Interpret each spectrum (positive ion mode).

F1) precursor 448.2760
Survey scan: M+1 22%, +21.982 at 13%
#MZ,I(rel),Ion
50.0146,0.17,C4H2+•
70.0653,0.22,C4H8N+
72.0809,1.00,C4H10N+
129.1022,0.32,C6H13N2O+
338.2793,0.16,
Best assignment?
Ion formula C19H38N5O7+; adduct and structure open. This ion alone may not settle the call. RT = 396 s Collision energy 50.

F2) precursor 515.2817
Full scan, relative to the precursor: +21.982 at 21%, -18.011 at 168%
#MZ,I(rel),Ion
70.0650,1.00,C4H8N+
72.0807,0.45,C4H10N+
121.8747,0.15,
333.3123,0.18,
387.9243,0.15,
Identity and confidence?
Ion formula C22H39N6O8+; adduct and structure open. This ion alone may not settle the call. RT = 419 s Collision energy 50.

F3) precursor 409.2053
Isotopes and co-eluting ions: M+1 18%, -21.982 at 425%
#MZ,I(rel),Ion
70.0650,0.09,C4H8N+
72.0806,0.09,C4H10N+
105.0700,0.06,C8H9+
138.0530,0.15,C5H9NNaO2+
197.0893,0.23,C7H14N2NaO3+
209.0900,0.17,C8H14N2NaO3+
237.1209,0.05,C10H18N2NaO3+
241.1163,0.15,C9H18N2NaO4+
294.1426,0.58,C12H21N3NaO4+
308.1604,0.04,C15H22N3O4+
338.1676,0.50,C14H25N3NaO5+
365.1794,0.68,C15H26N4NaO5+
409.2065,1.00,C17H30N4NaO6+ precursor
Which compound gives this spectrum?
C17H30N4NaO6+; most likely C17H30N4O6 as [M+Na]+. No structure assigned. RT = 423 s Collision energy 50.
Chance of each structure for C17H30N4O6 [M+Na]+: CC(NC(=O)C1CCCN1C(=O)C(NC(=O)C(N)C(C)O)C(C)C)C(=O)O (in silico) (19%); CC(C)C(NC(=O)C(N)C(C)O)C(=O)N1CCCC1C(=O)N(C)CC(=O)O (8%); not listed (73%)

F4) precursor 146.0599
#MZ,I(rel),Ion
46.0455,0.02,
58.9952,0.03,
72.0807,0.05,
91.0540,0.13,C7H7+
100.0215,0.04,
118.0650,0.10,C8H8N+
128.0495,0.46,C9H6N+
146.0599,1.00,C9H8NO+ precursor
Identity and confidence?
Ion formula C9H8NO+; adduct and structure open. Possibly formed in the source. RT = 425 s Collision energy 50.

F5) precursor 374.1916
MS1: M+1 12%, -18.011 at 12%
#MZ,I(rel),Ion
55.0543,0.09,C4H7+
70.0651,0.11,C4H8N+
72.0807,0.38,C4H10N+
84.0807,1.00,C5H10N+
86.0965,0.11,C5H12N+
100.0397,0.05,C4H6NO2+
101.0232,0.06,C4H5O3+
129.1022,0.37,C6H13N2O+
130.0862,0.23,C6H12NO2+
147.1131,0.18,C6H15N2O2+
154.0867,0.17,C8H12NO2+
182.0814,0.17,C9H12NO3+
200.0919,0.11,C9H14NO4+
374.1918,0.11,C16H28N3O7+ precursor
Best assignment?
C16H28N3O7+; most likely C16H27N3O7 as [M+H]+. No structure assigned. RT = 426 s Collision energy 50.
Chance of each structure for C16H27N3O7 [M+H]+: CC(C)C(NC(=O)C(=O)CCC(=O)O)C(=O)NC(CCCCN)C(=O)O (in silico) (16%); not listed (84%)

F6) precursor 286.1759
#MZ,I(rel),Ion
56.9855,0.14,
70.0650,1.00,C4H8N+
72.0809,0.40,C4H10N+
84.0806,0.16,C5H10N+
86.0967,0.24,C5H12N+
116.0712,0.16,C5H10NO2+
191.8609,0.15,
237.2042,0.14,
What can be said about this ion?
C13H24N3O4+; most likely C13H23N3O4 as [M+H]+. No structure assigned. Likely class: Carboxylic acids and derivatives. RT = 432 s Collision energy 50.

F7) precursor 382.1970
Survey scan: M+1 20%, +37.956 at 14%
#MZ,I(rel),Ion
55.0541,0.06,C4H7+
56.0494,0.12,C3H6N+
58.0650,0.06,C3H8N+
72.0807,0.63,C4H10N+
74.0600,0.30,C3H8NO+
86.0965,0.10,C5H12N+
101.0709,0.23,C4H9N2O+
110.0961,0.06,C7H12N+
128.1069,0.19,C7H14NO+
129.1025,0.07,C6H13N2O+
136.0757,0.11,C8H10NO+
165.0554,0.06,C9H9O3+
173.1284,1.00,C8H17N2O2+
182.0815,0.06,C9H12NO3+
Identity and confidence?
C18H28N3O6+; most likely C18H27N3O6 as [M+H]+. No structure assigned. Likely class: Polypeptides. RT = 466 s Collision energy 50.
Chance of each structure for C18H27N3O6 [M+H]+: Thr-Val-Tyr, CC(C)C(NC(=O)C(N)C(C)O)C(=O)NC(Cc1ccc(O)cc1)C(=O)O (50%); Val-Thr-Tyr, CC(C)C(N)C(=O)NC(C(=O)NC(Cc1ccc(O)cc1)C(=O)O)C(C)O (4%); not listed (46%)

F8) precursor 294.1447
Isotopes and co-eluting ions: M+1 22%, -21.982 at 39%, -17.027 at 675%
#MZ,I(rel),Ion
84.0443,0.22,C4H6NO+
84.0810,0.02,
101.0709,0.03,
103.0544,0.07,C8H7+
120.0807,1.00,C8H10N+
130.0497,0.22,C5H8NO3+
147.0760,0.11,C5H11N2O3+
Which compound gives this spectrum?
Phe-Gln, NC(=O)CCC(NC(=O)C(N)Cc1ccccc1)C(=O)O or a close isomer (C14H19N3O4, [M+H]+). Likely class: Carboxylic acids and derivatives. RT = 480 s Collision energy 50.
Chance of each structure for C14H19N3O4 [M+H]+: Phe-Gln, NC(=O)CCC(NC(=O)C(N)Cc1ccccc1)C(=O)O (91%); not listed (9%)

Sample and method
Species: Escherichia coli
Instrument: Thermo Orbitrap Exploris 240
Time: 2 h
Material: culture supernatant
Dose: 4x MIC
Strain: clinical isolate
Data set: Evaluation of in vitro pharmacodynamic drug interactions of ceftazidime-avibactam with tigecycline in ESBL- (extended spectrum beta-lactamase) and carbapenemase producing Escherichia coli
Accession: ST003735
